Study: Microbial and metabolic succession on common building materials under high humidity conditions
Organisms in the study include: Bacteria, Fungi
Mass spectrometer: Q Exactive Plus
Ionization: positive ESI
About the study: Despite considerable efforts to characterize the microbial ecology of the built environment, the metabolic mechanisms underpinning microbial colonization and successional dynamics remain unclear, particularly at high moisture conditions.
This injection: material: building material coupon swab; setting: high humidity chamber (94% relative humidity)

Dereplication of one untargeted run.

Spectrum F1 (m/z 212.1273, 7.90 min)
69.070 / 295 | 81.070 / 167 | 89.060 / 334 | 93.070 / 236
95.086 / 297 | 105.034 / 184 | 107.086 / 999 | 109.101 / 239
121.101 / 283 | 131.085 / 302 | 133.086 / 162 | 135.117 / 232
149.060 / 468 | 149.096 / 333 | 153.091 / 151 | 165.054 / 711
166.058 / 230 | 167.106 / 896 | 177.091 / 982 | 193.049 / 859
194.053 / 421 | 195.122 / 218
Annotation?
C11H18NO3+; most likely C11H14O3 as [M+NH4]+. No structure assigned.
Peak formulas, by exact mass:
  177.091: C11H13O2+
  167.106: C10H15O2+
  153.091: C9H13O2+
  149.096: C10H13O+
  149.060: C9H9O2+
  135.117: C10H15+
  131.085: C10H11+
  121.101: C9H13+
  109.101: C8H13+
  107.086: C8H11+
  105.034: C7H5O+
  95.086: C7H11+
  93.070: C7H9+
  81.070: C6H9+
  69.070: C5H9+

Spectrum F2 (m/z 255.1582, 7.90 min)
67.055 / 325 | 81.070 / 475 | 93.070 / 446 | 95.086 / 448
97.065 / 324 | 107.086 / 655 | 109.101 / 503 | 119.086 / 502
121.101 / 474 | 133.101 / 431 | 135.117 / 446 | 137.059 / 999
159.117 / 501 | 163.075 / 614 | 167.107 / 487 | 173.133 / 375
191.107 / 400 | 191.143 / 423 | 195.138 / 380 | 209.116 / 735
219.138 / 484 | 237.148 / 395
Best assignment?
C14H23O4+; most likely C14H22O4 as [M+H]+. No structure assigned.
Peak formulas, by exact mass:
  237.148: C14H21O3+
  219.138: C14H19O2+
  209.116: C12H17O3+
  195.138: C12H19O2+
  191.143: C13H19O+
  191.107: C12H15O2+
  173.133: C13H17+
  167.107: C10H15O2+
  159.117: C12H15+
  137.059: C8H9O2+
  135.117: C10H15+
  133.101: C10H13+
  121.101: C9H13+
  119.086: C9H11+
  109.101: C8H13+
  107.086: C8H11+
  97.065: C6H9O+
  95.086: C7H11+
  93.070: C7H9+
  81.070: C6H9+
  67.055: C5H7+

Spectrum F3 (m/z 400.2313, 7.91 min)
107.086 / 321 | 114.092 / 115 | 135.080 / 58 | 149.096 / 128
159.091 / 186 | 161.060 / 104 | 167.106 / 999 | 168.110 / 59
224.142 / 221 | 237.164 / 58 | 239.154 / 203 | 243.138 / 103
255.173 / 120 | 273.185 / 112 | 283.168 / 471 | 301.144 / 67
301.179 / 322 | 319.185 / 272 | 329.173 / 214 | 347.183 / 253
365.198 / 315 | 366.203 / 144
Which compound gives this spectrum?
C20H34NO7+; most likely C20H30O7 as [M+NH4]+. No structure assigned.
Peak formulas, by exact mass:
  329.173: C20H25O4+
  301.179: C19H25O3+
  301.144: C18H21O4+
  283.168: C19H23O2+
  273.185: C18H25O2+
  255.173: C18H23O+
  237.164: C18H21+
  167.106: C10H15O2+
  161.060: C10H9O2+
  149.096: C10H13O+
  135.080: C9H11O+
  107.086: C8H11+

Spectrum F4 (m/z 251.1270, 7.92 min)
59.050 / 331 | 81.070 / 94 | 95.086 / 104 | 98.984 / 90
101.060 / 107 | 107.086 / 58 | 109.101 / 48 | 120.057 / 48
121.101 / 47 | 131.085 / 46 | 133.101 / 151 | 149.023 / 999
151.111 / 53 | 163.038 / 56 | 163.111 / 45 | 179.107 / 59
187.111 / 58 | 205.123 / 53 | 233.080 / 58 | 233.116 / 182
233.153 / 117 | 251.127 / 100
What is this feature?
Ion formula C14H19O4+; adduct and structure open.
Peak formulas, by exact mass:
  251.127: C14H19O4+ (precursor)
  233.116: C14H17O3+
  205.123: C13H17O2+
  187.111: C13H15O+
  179.107: C11H15O2+
  163.111: C11H15O+
  163.038: C9H7O3+
  151.111: C10H15O+
  149.023: C8H5O3+
  133.101: C10H13+
  131.085: C10H11+
  121.101: C9H13+
  109.101: C8H13+
  107.086: C8H11+
  101.060: C5H9O2+
  95.086: C7H11+
  81.070: C6H9+
  59.050: C3H7O+

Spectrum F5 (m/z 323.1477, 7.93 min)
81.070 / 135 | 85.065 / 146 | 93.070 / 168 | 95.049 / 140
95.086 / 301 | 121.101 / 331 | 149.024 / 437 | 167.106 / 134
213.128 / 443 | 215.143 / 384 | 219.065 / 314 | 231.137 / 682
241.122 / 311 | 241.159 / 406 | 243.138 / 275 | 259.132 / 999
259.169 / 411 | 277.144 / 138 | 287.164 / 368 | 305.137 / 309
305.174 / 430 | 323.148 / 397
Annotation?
Ion C17H23O6+; neutral C17H22O6, RDBE 7; structure open.
Peak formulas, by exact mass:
  323.148: C17H23O6+ (precursor)
  305.137: C17H21O5+
  277.144: C16H21O4+
  259.132: C16H19O3+
  243.138: C16H19O2+
  241.122: C16H17O2+
  231.137: C15H19O2+
  219.065: C12H11O4+
  215.143: C15H19O+
  213.128: C15H17O+
  167.106: C10H15O2+
  149.024: C8H5O3+
  121.101: C9H13+
  95.086: C7H11+
  95.049: C6H7O+
  93.070: C7H9+
  85.065: C5H9O+
  81.070: C6H9+

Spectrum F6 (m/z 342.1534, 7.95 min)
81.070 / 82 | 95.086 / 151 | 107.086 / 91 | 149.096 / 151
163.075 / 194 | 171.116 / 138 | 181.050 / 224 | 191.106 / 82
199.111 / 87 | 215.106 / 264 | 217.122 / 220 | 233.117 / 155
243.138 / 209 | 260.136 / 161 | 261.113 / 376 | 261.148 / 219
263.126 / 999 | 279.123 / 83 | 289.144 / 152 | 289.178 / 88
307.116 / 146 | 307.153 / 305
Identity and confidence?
C16H24NO7+; most likely C16H20O7 as [M+NH4]+. No structure assigned.
Peak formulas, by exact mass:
  307.116: C16H19O6+
  279.123: C15H19O5+
  263.126: C15H19O4+
  261.113: C15H17O4+
  233.117: C14H17O3+
  217.122: C14H17O2+
  215.106: C14H15O2+
  199.111: C14H15O+
  191.106: C12H15O2+
  181.050: C9H9O4+
  171.116: C13H15+
  163.075: C10H11O2+
  149.096: C10H13O+
  107.086: C8H11+
  95.086: C7H11+
  81.070: C6H9+

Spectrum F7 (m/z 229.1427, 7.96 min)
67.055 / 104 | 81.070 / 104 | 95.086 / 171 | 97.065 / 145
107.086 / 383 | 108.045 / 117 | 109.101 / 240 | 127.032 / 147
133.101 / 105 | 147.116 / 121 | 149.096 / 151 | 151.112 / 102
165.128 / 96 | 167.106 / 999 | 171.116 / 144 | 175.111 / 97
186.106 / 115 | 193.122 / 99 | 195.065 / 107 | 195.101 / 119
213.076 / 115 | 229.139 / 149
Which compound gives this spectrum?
C12H21O4+; most likely C12H20O4 as [M+H]+. No structure assigned.
Peak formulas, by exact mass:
  195.101: C11H15O3+
  193.122: C12H17O2+
  175.111: C12H15O+
  167.106: C10H15O2+
  165.128: C11H17O+
  151.112: C10H15O+
  149.096: C10H13O+
  147.116: C11H15+
  133.101: C10H13+
  109.101: C8H13+
  107.086: C8H11+
  97.065: C6H9O+
  95.086: C7H11+
  81.070: C6H9+
  67.055: C5H7+

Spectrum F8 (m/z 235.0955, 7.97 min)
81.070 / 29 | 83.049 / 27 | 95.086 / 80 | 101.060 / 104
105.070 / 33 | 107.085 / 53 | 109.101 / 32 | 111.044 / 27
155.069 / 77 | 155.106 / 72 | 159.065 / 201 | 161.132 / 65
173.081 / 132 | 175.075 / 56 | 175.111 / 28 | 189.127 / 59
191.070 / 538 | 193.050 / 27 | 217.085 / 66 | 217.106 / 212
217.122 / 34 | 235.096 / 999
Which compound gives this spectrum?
C13H15O4+; most likely C13H14O4 as [M+H]+. No structure assigned.
Peak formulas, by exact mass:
  235.096: C13H15O4+ (precursor)
  217.085: C13H13O3+
  193.050: C10H9O4+
  191.070: C11H11O3+
  175.075: C11H11O2+
  159.065: C7H11O4+
  155.069: C8H11O3+
  111.044: C6H7O2+
  107.085: C8H11+
  105.070: C8H9+
  101.060: C5H9O2+
  95.086: C7H11+
  83.049: C5H7O+
  81.070: C6H9+
Chance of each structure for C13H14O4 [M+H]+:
  7-hydroxy-2-[(2S)-2-hydroxypropyl]-5-methylchromen-4-one, Cc1cc(O)cc2oc(CC(C)O)cc(=O)c12, p=0.13
  5-Hydroxy-2-(2-hydroxypropyl)-7-methyl-4H-chromen-4-one, Cc1cc(O)c2c(=O)cc(CC(C)O)oc2c1, p=0.03
  not listed, p=0.84

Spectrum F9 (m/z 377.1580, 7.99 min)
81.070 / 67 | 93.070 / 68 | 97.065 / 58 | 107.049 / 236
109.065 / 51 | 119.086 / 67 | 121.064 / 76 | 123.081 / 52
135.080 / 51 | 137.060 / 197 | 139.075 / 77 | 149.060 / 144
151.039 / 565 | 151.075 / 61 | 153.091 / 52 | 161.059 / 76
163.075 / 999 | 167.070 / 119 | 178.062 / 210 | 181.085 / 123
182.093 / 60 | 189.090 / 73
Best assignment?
C20H25O7+; most likely C20H24O7 as [M+H]+. No structure assigned.
Peak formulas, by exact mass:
  189.090: C12H13O2+
  181.085: C10H13O3+
  178.062: C10H10O3+•
  167.070: C9H11O3+
  163.075: C10H11O2+
  161.059: C10H9O2+
  153.091: C9H13O2+
  151.075: C9H11O2+
  151.039: C8H7O3+
  149.060: C9H9O2+
  139.075: C8H11O2+
  137.060: C8H9O2+
  135.080: C9H11O+
  123.081: C8H11O+
  121.064: C8H9O+
  119.086: C9H11+
  109.065: C7H9O+
  107.049: C7H7O+
  97.065: C6H9O+
  93.070: C7H9+
  81.070: C6H9+
Chance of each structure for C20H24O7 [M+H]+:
  COc1cc(C(=O)C(CO)Oc2ccc(CCCO)cc2OC)ccc1O (in silico), p=0.14
  not listed, p=0.86

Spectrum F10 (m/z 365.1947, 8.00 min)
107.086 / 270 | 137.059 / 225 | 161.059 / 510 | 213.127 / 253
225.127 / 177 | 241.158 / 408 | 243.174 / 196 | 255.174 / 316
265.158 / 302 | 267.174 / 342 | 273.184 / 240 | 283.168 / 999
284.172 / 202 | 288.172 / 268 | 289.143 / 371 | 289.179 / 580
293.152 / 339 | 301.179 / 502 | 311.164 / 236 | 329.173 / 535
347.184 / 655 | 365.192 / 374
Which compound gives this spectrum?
C20H29O6+; most likely C20H28O6 as [M+H]+. No structure assigned.
Peak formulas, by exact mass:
  365.192: C20H29O6+ (precursor)
  347.184: C20H27O5+
  329.173: C20H25O4+
  311.164: C20H23O3+
  301.179: C19H25O3+
  289.179: C18H25O3+
  289.143: C17H21O4+
  288.172: C18H24O3+•
  283.168: C19H23O2+
  273.184: C18H25O2+
  267.174: C19H23O+
  265.158: C19H21O+
  255.174: C18H23O+
  243.174: C17H23O+
  241.158: C17H21O+
  213.127: C15H17O+
  161.059: C10H9O2+
  137.059: C8H9O2+
  107.086: C8H11+

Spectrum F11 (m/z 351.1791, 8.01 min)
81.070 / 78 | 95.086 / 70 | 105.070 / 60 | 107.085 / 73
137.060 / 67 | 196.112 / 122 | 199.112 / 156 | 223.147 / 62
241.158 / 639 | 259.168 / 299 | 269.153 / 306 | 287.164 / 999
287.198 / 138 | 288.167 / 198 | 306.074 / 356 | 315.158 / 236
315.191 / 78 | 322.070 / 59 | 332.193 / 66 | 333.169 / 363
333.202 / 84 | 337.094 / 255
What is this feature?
C19H27O6+; most likely C19H26O6 as [M+H]+. No structure assigned.
Peak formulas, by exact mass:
  333.169: C19H25O5+
  315.158: C19H23O4+
  287.164: C18H23O3+
  269.153: C18H21O2+
  259.168: C17H23O2+
  241.158: C17H21O+
  223.147: C17H19+
  199.112: C14H15O+
  137.060: C8H9O2+
  107.085: C8H11+
  105.070: C8H9+
  95.086: C7H11+
  81.070: C6H9+

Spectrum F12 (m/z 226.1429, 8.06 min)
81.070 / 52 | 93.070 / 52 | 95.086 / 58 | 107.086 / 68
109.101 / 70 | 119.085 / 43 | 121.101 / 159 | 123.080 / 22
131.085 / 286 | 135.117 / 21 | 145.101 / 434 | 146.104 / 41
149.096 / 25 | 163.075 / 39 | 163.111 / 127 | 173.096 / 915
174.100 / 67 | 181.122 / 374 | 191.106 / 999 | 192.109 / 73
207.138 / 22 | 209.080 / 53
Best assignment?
C12H20NO3+; most likely C12H16O3 as [M+NH4]+. No structure assigned.
Peak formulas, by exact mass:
  191.106: C12H15O2+
  181.122: C11H17O2+
  173.096: C12H13O+
  163.111: C11H15O+
  145.101: C11H13+
  131.085: C10H11+
  121.101: C9H13+
  119.085: C9H11+
  109.101: C8H13+
  107.086: C8H11+
  95.086: C7H11+
  93.070: C7H9+
  81.070: C6H9+

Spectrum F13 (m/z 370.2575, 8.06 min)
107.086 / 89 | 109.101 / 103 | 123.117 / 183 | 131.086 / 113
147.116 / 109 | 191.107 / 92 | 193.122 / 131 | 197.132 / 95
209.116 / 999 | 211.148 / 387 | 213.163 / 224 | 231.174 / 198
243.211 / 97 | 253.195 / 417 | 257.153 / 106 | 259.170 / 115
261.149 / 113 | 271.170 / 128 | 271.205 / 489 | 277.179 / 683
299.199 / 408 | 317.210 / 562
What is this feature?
C20H36NO5+; most likely C20H32O5 as [M+NH4]+. No structure assigned.
Peak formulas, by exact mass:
  317.210: C20H29O3+
  277.179: C17H25O3+
  271.205: C19H27O+
  271.170: C18H23O2+
  259.170: C17H23O2+
  257.153: C17H21O2+
  253.195: C19H25+
  243.211: C18H27+
  209.116: C12H17O3+
  197.132: C15H17+
  193.122: C12H17O2+
  191.107: C12H15O2+
  147.116: C11H15+
  131.086: C10H11+
  123.117: C9H15+
  109.101: C8H13+
  107.086: C8H11+

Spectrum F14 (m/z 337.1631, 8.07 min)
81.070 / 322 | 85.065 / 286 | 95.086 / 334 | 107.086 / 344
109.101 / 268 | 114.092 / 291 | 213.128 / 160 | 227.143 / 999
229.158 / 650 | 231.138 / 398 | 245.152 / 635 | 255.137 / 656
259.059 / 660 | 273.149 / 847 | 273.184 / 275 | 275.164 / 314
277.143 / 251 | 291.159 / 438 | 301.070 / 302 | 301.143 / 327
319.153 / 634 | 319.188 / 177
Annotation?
C18H25O6+; most likely C18H24O6 as [M+H]+. No structure assigned.
Peak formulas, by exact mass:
  319.153: C18H23O5+
  301.143: C18H21O4+
  291.159: C17H23O4+
  277.143: C16H21O4+
  275.164: C17H23O3+
  273.149: C17H21O3+
  255.137: C17H19O2+
  231.138: C15H19O2+
  229.158: C16H21O+
  227.143: C16H19O+
  213.128: C15H17O+
  109.101: C8H13+
  107.086: C8H11+
  95.086: C7H11+
  85.065: C5H9O+
  81.070: C6H9+

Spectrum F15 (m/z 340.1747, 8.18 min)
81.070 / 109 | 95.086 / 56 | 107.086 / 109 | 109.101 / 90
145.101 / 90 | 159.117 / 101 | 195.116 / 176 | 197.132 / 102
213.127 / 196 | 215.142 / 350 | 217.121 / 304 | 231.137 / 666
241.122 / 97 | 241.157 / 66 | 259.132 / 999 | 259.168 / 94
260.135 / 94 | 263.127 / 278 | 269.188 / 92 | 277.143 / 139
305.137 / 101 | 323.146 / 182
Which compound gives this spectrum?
C17H26NO6+; most likely C17H22O6 as [M+NH4]+. No structure assigned.
Peak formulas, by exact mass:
  305.137: C17H21O5+
  277.143: C16H21O4+
  263.127: C15H19O4+
  259.132: C16H19O3+
  241.122: C16H17O2+
  231.137: C15H19O2+
  217.121: C14H17O2+
  215.142: C15H19O+
  213.127: C15H17O+
  197.132: C15H17+
  195.116: C15H15+
  159.117: C12H15+
  145.101: C11H13+
  109.101: C8H13+
  107.086: C8H11+
  95.086: C7H11+
  81.070: C6H9+

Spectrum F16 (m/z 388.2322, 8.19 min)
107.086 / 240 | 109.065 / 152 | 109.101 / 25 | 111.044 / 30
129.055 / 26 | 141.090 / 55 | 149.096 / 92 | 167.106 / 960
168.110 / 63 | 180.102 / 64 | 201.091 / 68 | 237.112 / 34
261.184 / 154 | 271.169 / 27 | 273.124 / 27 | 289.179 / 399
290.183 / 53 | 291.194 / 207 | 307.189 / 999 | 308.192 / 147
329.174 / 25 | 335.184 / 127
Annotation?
C19H34NO7+; most likely C19H30O7 as [M+NH4]+. No structure assigned.
Peak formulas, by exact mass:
  335.184: C19H27O5+
  307.189: C18H27O4+
  291.194: C18H27O3+
  289.179: C18H25O3+
  261.184: C17H25O2+
  201.091: C13H13O2+
  180.102: C10H14NO2+
  167.106: C10H15O2+
  149.096: C10H13O+
  141.090: C8H13O2+
  109.065: C7H9O+
  107.086: C8H11+

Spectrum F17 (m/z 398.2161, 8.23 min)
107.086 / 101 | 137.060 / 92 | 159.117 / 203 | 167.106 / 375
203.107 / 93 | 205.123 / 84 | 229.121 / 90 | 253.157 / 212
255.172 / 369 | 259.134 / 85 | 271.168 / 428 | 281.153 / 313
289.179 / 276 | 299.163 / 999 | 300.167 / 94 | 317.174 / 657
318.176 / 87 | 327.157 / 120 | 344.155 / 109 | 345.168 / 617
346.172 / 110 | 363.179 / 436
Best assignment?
C20H32NO7+; most likely C20H28O7 as [M+NH4]+. No structure assigned.
Peak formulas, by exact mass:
  363.179: C20H27O6+
  345.168: C20H25O5+
  317.174: C19H25O4+
  299.163: C19H23O3+
  289.179: C18H25O3+
  281.153: C19H21O2+
  271.168: C18H23O2+
  205.123: C13H17O2+
  167.106: C10H15O2+
  159.117: C12H15+
  137.060: C8H9O2+
  107.086: C8H11+

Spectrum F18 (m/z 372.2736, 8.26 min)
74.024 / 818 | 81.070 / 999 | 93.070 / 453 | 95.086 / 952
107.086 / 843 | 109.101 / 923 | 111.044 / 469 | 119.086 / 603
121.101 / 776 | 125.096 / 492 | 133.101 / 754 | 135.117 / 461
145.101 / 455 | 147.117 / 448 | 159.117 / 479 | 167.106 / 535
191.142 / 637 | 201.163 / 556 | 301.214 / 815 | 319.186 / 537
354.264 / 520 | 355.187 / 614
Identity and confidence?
Ion formula C20H38NO5+; adduct and structure open. Likely class: Prenol lipids.
Peak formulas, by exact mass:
  354.264: C20H36NO4+
  201.163: C15H21+
  191.142: C13H19O+
  167.106: C10H15O2+
  159.117: C12H15+
  147.117: C11H15+
  145.101: C11H13+
  135.117: C10H15+
  133.101: C10H13+
  125.096: C8H13O+
  121.101: C9H13+
  119.086: C9H11+
  111.044: C6H7O2+
  109.101: C8H13+
  107.086: C8H11+
  95.086: C7H11+
  93.070: C7H9+
  81.070: C6H9+

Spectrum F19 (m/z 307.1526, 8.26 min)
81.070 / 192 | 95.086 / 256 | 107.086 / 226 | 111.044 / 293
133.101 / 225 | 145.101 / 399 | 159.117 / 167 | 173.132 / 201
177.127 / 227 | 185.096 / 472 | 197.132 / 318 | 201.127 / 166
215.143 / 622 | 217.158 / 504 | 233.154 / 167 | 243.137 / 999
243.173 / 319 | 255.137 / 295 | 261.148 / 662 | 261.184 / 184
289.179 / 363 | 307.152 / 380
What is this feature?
Ion formula C17H23O5+; adduct and structure open.
Peak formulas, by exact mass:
  307.152: C17H23O5+ (precursor)
  261.148: C16H21O3+
  243.137: C16H19O2+
  233.154: C15H21O2+
  217.158: C15H21O+
  215.143: C15H19O+
  201.127: C14H17O+
  197.132: C15H17+
  185.096: C13H13O+
  177.127: C12H17O+
  173.132: C13H17+
  159.117: C12H15+
  145.101: C11H13+
  133.101: C10H13+
  111.044: C6H7O2+
  107.086: C8H11+
  95.086: C7H11+
  81.070: C6H9+

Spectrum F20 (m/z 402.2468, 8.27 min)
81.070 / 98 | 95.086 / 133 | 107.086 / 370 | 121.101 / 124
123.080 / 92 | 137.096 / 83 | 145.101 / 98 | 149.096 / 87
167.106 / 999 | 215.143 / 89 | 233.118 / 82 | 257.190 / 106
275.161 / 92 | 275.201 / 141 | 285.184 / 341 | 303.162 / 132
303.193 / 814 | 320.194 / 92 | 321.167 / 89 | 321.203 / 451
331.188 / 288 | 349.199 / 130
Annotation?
C20H36NO7+; most likely C20H32O7 as [M+NH4]+. No structure assigned.
Peak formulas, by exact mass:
  285.184: C19H25O2+
  275.201: C18H27O2+
  257.190: C18H25O+
  215.143: C15H19O+
  167.106: C10H15O2+
  149.096: C10H13O+
  145.101: C11H13+
  137.096: C9H13O+
  123.080: C8H11O+
  121.101: C9H13+
  107.086: C8H11+
  95.086: C7H11+
  81.070: C6H9+
